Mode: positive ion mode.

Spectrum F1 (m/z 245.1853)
69.9733 | 14,
72.9408 | 2,
74.0971 | 4 (C4H12N+),
86.0970 | 100 (C5H12N+),
101.0603 | 3,
110.0610 | 27 (C6H8NO+),
113.0351 | 4,
123.0816 | 4,
132.1018 | 7 (C6H14NO2+),
139.0755 | 3,
153.0903 | 3,
165.0928 | 3,
167.0700 | 4,
169.0870 | 4,
183.1003 | 3,
183.9137 | 3,
209.0801 | 3,
211.0960 | 3
Annotation?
Likely formula C12H24N2O3 ([M+H]+, ion C12H25N2O3+). Class: Carboxylic acids and derivatives. It comes off at 6.7 min. Energy setting: 30.
Structure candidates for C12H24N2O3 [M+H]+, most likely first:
  Isoleucylisoleucine, CCC(C)C(N)C(=O)NC(C(=O)O)C(C)CC (6%)
  Leucylleucine, CC(C)CC(N)C(=O)NC(CC(C)C)C(=O)O (5%)
  H-Leu-Ile-OH, CCC(C)C(NC(=O)C(N)CC(C)C)C(=O)O (5%)
  H-Ile-Leu-OH, CCC(C)C(N)C(=O)NC(CC(C)C)C(=O)O (4%)
  other (80%)

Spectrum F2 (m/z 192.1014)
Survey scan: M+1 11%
57.0708 | 8 (C4H9+),
59.0501 | 7 (C3H7O+),
74.0607 | 100 (C3H8NO+),
90.9481 | 4,
91.0550 | 21 (C7H7+),
93.0375 | 5,
105.9349 | 5,
127.9565 | 9,
128.9509 | 5,
131.0853 | 4 (C10H11+ (CH3NO2 lost)),
132.9585 | 6,
135.0848 | 4,
145.9667 | 21,
148.1127 | 6 (C10H14N+ (CO2 lost)),
159.9470 | 4,
163.9776 | 9,
177.9563 | 8,
192.1015 | 39 (C11H14NO2+ precursor)
What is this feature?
The ion is C11H14NO2+. Class: Benzene and substituted derivatives. It comes off at 7.1 min. Energy setting: 30.

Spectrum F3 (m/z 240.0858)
57.0342 | 51 (C3H5O+),
59.0498 | 14 (C3H7O+),
75.0450 | 40 (C3H7O2+),
81.0707 | 8 (C6H9+),
89.0605 | 21 (C4H9O2+),
89.9406 | 8,
93.0554 | 40 (C3H9O3+),
95.0854 | 9 (C7H11+),
105.0338 | 14 (C7H5O+),
111.0810 | 10 (C7H11O+),
120.0450 | 18 (C7H6NO+),
135.0803 | 8 (C9H11O+),
138.0545 | 19 (C7H8NO2+),
148.0396 | 100 (C8H6NO2+ (C3H8O3 lost)),
163.0756 | 34 (C10H11O2+ (CH3NO3 lost)),
166.0502 | 42 (C8H8NO3+ (C3H6O2 lost)),
181.0867 | 9 (C10H13O3+ (CHNO2 lost)),
222.0747 | 9
Identity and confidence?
Likely formula C11H13NO5 ([M+H]+, ion C11H14NO5+). It comes off at 7.1 min. Energy setting: 30.

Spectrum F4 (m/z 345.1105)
86.0970 | 1,
89.0605 | 10 (C4H9O2+),
108.0114 | 3,
120.0813 | 5 (C8H10N+),
133.0863 | 6 (C6H13O3+),
152.0376 | 100 (C4H10NO3S+),
153.0418 | 1,
166.0871 | 10 (C9H12NO2+),
169.0849 | 1,
177.1132 | 1,
345.1136 | 1 (C14H21N2O6S+ precursor)
What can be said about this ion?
Likely formula C14H20N2O6S ([M+H]+, ion C14H21N2O6S+). Class: Carboxylic acids and derivatives. It comes off at 7.2 min. Energy setting: 30.
Structure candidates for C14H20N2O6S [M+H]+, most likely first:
  CC(NCCS(=O)(=O)O)C(=O)NC(Cc1ccccc1)C(=O)O (in silico) (21%)
  other (79%)

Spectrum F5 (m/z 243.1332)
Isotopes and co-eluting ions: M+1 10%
58.0659 | 4 (C3H8N+),
84.0454 | 55 (C4H6NO+),
86.0969 | 88 (C5H12N+),
95.0863 | 3,
97.0654 | 4,
121.1011 | 2,
123.0803 | 4 (C8H11O+),
129.0663 | 7 (C5H9N2O2+),
132.1017 | 100 (C6H14NO2+),
137.0964 | 3,
141.0659 | 6 (C6H9N2O2+),
165.0908 | 4,
167.1068 | 2,
179.1061 | 5,
197.1278 | 69,
198.1319 | 2,
207.1014 | 3,
243.1332 | 7 (C11H19N2O4+ precursor)
Identity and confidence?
Likely formula C11H18N2O4 ([M+H]+, ion C11H19N2O4+). Class: Carboxylic acids and derivatives. It comes off at 7.3 min. Energy setting: 30.
Structure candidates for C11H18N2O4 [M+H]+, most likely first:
  Pyroglutamylleucine, CC(C)CC(NC(=O)C1CCC(=O)N1)C(=O)O (13%)
  CC(C)CC1NC(=O)C(CCC(=O)O)NC1=O (3%)
  other (84%)

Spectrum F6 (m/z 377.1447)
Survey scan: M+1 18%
57.0345 | 4 (C3H5O+),
69.0342 | 5 (C4H5O+),
71.0499 | 3 (C4H7O+),
72.8877 | 1,
75.0449 | 3 (C3H7O2+),
81.0340 | 3 (C5H5O+),
88.0762 | 2,
99.0441 | 6 (C5H7O2+),
109.0657 | 2,
117.0545 | 2 (C5H9O3+),
169.0870 | 4,
243.0870 | 100 (C11H15O6+),
244.0901 | 7,
359.1352 | 8 (C17H19N4O5+ (H2O lost)),
369.9944 | 1,
377.1435 | 83 (C17H21N4O6+ precursor)
What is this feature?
Neutral formula C17H20N4O6 ([M+H]+); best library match Riboflavin, SMILES Cc1cc2nc3c(=O)[nH]c(=O)nc-3n(CC(O)C(O)C(O)CO)c2cc1C. Belongs to Organoheterocyclic compounds / Pteridines and derivatives. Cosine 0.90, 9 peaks. It comes off at 7.5 min. Energy setting: 30.

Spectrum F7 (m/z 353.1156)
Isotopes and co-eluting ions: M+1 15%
91.0551 | 35 (C7H7+),
116.0710 | 13 (C5H10NO2+),
128.0527 | 42 (C6H10NS+),
136.0758 | 42 (C8H10NO+),
144.0293 | 46 (C5H6NO4+),
160.0430 | 55 (C6H10NO2S+),
171.0602 | 10 (C7H11N2OS+),
172.0426 | 100 (C7H10NO2S+),
174.0591 | 64 (C7H12NO2S+),
177.1021 | 10 (C10H13N2O+),
200.0368 | 48,
208.0431 | 13 (C10H10NO2S+),
217.0627 | 34,
218.0490 | 90 (C8H12NO4S+),
220.0453 | 10,
236.0371 | 14,
263.1219 | 12 (C14H19N2OS+ (C2H2O4 lost)),
309.1280 | 9 (C15H21N2O3S+ (CO2 lost))
Annotation?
Likely formula C16H20N2O5S ([M+H]+, ion C16H21N2O5S+). Class: Carboxylic acids and derivatives. It comes off at 7.7 min. Energy setting: 30.
Structure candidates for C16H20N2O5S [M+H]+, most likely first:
  Benzylpenicilloic acid, CC1(C)SC(C(NC(=O)Cc2ccccc2)C(=O)O)NC1C(=O)O (43%)
  CC1(C)C(C(=O)O)N2C(=O)C(NC(=O)Cc3ccccc3)C2[SH]1O (10%)
  CC(C)(S)C(NC=C(NC(=O)Cc1ccccc1)C(=O)O)C(=O)O (3%)
  other (44%)

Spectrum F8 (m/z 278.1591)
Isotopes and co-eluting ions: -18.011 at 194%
57.0709 | 34 (C4H9+),
97.0653 | 100 (C6H9O+),
115.0753 | 89 (C6H11O2+),
123.0817 | 26 (C8H11O+),
125.0595 | 34 (C7H9O2+),
149.0232 | 94 (C8H5O3+),
160.9552 | 19,
179.1062 | 24,
182.0987 | 23,
183.1003 | 25,
207.8469 | 21,
223.0762 | 47,
224.1386 | 21,
235.0326 | 27,
235.1693 | 71,
261.1895 | 26
What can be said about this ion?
The ion is C12H24NO6+. Another ion of the same compound would help confirm this. It comes off at 7.7 min. Energy setting: 30.

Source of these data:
Sample origin: Homo sapiens
Instrument: Agilent 6545 QTOF
Material: breast cancer cells
Genotype: control (empty vector)
Extract: 80% methanol
Strain: MDA-MB-231
This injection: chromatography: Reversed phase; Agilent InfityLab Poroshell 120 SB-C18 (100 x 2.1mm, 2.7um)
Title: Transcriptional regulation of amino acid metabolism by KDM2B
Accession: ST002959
